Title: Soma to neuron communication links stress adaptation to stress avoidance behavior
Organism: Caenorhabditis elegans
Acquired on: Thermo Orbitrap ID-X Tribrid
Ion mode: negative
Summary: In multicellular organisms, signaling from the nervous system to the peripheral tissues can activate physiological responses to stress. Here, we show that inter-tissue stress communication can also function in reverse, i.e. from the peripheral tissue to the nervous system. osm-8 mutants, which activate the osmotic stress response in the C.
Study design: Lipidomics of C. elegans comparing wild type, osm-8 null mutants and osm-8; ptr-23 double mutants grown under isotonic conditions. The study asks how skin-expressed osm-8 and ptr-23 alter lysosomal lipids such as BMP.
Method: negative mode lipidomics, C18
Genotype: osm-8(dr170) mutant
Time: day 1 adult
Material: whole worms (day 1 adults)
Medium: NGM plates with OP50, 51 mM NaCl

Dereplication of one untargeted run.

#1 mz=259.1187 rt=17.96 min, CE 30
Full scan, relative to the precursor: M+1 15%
259.1202	100% C12H19O6- precursor
217.0906	17%
145.0507	16% C6H9O4- (loss of C6H10O2)
143.0721	21% C7H11O3- (loss of C5H8O3)
113.0608	17% C6H9O2- (loss of C6H10O4)
100.9362	14%
99.0452	29% C5H7O2- (loss of C7H12O4)
98.8824	15%
97.0651	27% C6H9O- (loss of C6H10O5)
87.0086	94% C3H3O3- (loss of C9H16O3)
73.0295	20% C3H5O2- (loss of C9H14O4)
59.0140	49% C2H3O2-
Annotation: Ion formula C12H19O6-; adduct and structure open. Estimated probability 0.99.

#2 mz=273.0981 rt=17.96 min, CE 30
273.0983	81% C12H17O7- precursor
253.9043	28%
242.0177	24%
213.0774	81% C10H13O5- (loss of C2H4O2)
113.0612	37% C6H9O2- (loss of C6H8O5)
111.0818	26% C7H11O- (loss of C5H6O6)
87.0088	30% C3H3O3- (loss of C9H14O4)
59.0139	100% C2H3O2-
Annotation: Ion formula C12H17O7-; adduct and structure open. Estimated probability 0.99.

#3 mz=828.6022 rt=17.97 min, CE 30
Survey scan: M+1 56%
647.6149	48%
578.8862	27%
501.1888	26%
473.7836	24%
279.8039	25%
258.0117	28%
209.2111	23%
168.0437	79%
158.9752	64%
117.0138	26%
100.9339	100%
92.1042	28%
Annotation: Unknown.

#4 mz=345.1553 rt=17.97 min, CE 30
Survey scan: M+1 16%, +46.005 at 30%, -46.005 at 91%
345.1559	58% C16H25O8- precursor
306.7629	16%
97.0659	20% C6H9O-
92.9259	16%
87.0086	31% C3H3O3-
73.0298	18% C3H5O2-
59.0138	100% C2H3O2-
Annotation: Tentative composition C16H25O8-. Estimated probability 0.81.

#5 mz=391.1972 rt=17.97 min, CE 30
162.0663	10%
158.0149	10%
145.0501	10% C6H9O4-
97.0660	12% C6H9O-
87.0088	19% C3H3O3-
59.0138	100% C2H3O2-
Annotation: Ion formula C18H31O9-; adduct and structure open. Estimated probability 0.93.

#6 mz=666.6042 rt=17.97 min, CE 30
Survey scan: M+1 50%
606.5840	100% C39H76NO3- (loss of C2H4O2)
364.3608	27%
158.9761	22%
100.9338	21%
Annotation: Lipid Cer 39:1;O2 (C39H77NO3, [M+CH3COO]-); chains and positions are not fixed. Estimated probability 0.92.

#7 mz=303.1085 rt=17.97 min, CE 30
185.0829	24% C9H13O4- (loss of C4H6O4)
87.0089	31% C3H3O3-
76.0813	18%
59.0138	100% C2H3O2-
Annotation: Ion formula C13H19O8-; adduct and structure open. Estimated probability 0.90.

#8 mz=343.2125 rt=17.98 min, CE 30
306.6855	23%
158.1559	23%
87.0090	48% C3H3O3-
59.0139	100% C2H3O2-
53.0297	23%
Annotation: Ion formula C18H31O6-; adduct and structure open. Estimated probability 0.90.

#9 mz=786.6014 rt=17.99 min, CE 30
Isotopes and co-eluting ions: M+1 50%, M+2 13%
786.6019	15% C44H85NO8P- precursor
536.3745	3%
361.1353	5%
339.3752	3%
339.3268	35% C22H43O2-
311.2959	7% C20H39O2-
295.2650	15% C19H35O2-
281.2493	6% C18H33O2-
268.2373	4%
267.2330	100% C17H31O2-
267.1959	3%
140.0123	4%
Annotation: [M-H]- of PE 17:1_22:0, C44H86NO8P (rule-based lipid annotation).

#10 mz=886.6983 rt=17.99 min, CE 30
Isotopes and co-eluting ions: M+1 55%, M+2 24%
826.6798	100% C48H92NO9- (loss of C2H4O2)
729.3374	42%
664.6271	80% C42H82NO4-
646.6208	99%
365.7633	39%
330.7274	42%
101.0240	64% C4H5O3-
Annotation: Likely formula C48H93NO9 ([M+CH3COO]-, ion C50H96NO11-). Estimated probability 0.93.

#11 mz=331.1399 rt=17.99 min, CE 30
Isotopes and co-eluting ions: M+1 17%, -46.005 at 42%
271.1190	14% C13H19O6- (loss of C2H4O2)
248.1114	9%
87.0088	15% C3H3O3-
72.0522	9%
68.0116	9%
59.0138	100% C2H3O2-
Annotation: Ion formula C15H23O8-; adduct and structure open. Estimated probability 0.99.

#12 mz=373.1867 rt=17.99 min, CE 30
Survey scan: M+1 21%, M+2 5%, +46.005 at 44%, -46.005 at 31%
201.0551	17% C12H9O3- (loss of C6H20O5)
143.0711	23% C7H11O3-
113.0610	19% C6H9O2-
97.1178	20%
87.0086	32% C3H3O3-
61.9880	21%
59.0139	100% C2H3O2-
Annotation: Ion formula C18H29O8-; adduct and structure open. Estimated probability 0.98.

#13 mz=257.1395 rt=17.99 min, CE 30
257.1407	100% C13H21O5- precursor
239.0935	32%
180.8023	33%
153.0924	52% C9H13O2- (loss of C4H8O3)
137.0618	43% C8H9O2- (loss of C5H12O3)
87.0090	48% C3H3O3- (loss of C10H18O2)
73.0292	35% C3H5O2- (loss of C10H16O3)
Annotation: Ion formula C13H21O5-; adduct and structure open. Estimated probability 0.90.

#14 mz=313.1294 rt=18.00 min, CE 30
257.1619	16%
255.1947	25%
104.0153	15%
91.0223	68%
87.0091	18% C3H3O3-
73.9656	16%
59.0139	100% C2H3O2-
57.0348	22% C3H5O-
Annotation: Ion formula C15H21O7-; adduct and structure open. Another ion of the same compound would help confirm this. Estimated probability 0.93.

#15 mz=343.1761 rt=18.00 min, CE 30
252.1094	23%
227.0813	22%
99.0458	24% C5H7O2-
76.9953	20%
59.0138	100% C2H3O2-
Annotation: Ion formula C17H27O7-; adduct and structure open. Estimated probability 0.93.

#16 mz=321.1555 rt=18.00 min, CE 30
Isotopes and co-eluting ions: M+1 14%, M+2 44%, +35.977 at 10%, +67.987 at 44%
199.8870	39%
125.8313	41%
59.0137	100% C2H3O2-
57.0345	57% C3H5O-
Annotation: Ion formula C14H25O8-; adduct and structure open. Estimated probability 0.98.

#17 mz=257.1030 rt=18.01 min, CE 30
257.1034	100% C12H17O6- precursor
155.0719	40% C8H11O3- (loss of C4H6O3)
153.0921	34% C9H13O2- (loss of C3H4O4)
140.1402	33%
137.0609	38% C8H9O2- (loss of C4H8O4)
87.0089	82% C3H3O3- (loss of C9H14O3)
85.9650	31%
85.1189	27%
59.0138	45% C2H3O2- (loss of C10H14O4)
57.0344	51% C3H5O-
Annotation: Ion formula C12H17O6-; adduct and structure open. Estimated probability 0.99.

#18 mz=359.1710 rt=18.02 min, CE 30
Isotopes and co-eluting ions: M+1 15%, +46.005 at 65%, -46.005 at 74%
315.7333	12%
276.9373	12%
250.7147	11%
188.0397	12%
97.0655	12% C6H9O-
87.0085	18% C3H3O3-
59.0139	100% C2H3O2-
Annotation: Ion formula C17H27O8-; adduct and structure open. Estimated probability 0.97.

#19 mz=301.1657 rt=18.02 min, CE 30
250.7257	17%
170.1212	17%
121.0297	44% C7H5O2- (loss of C8H20O4)
103.8602	17%
87.0092	35% C3H3O3-
59.0138	100% C2H3O2-
Annotation: Ion formula C15H25O6-; adduct and structure open. Estimated probability 0.99.

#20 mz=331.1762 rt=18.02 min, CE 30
331.1775	16% C16H27O7- precursor
271.1198	12% C13H19O6- (loss of C3H8O)
260.2036	8%
99.0455	14% C5H7O2-
87.0087	13% C3H3O3-
59.0138	100% C2H3O2-
Annotation: Ion formula C16H27O7-; adduct and structure open. Estimated probability 0.98.
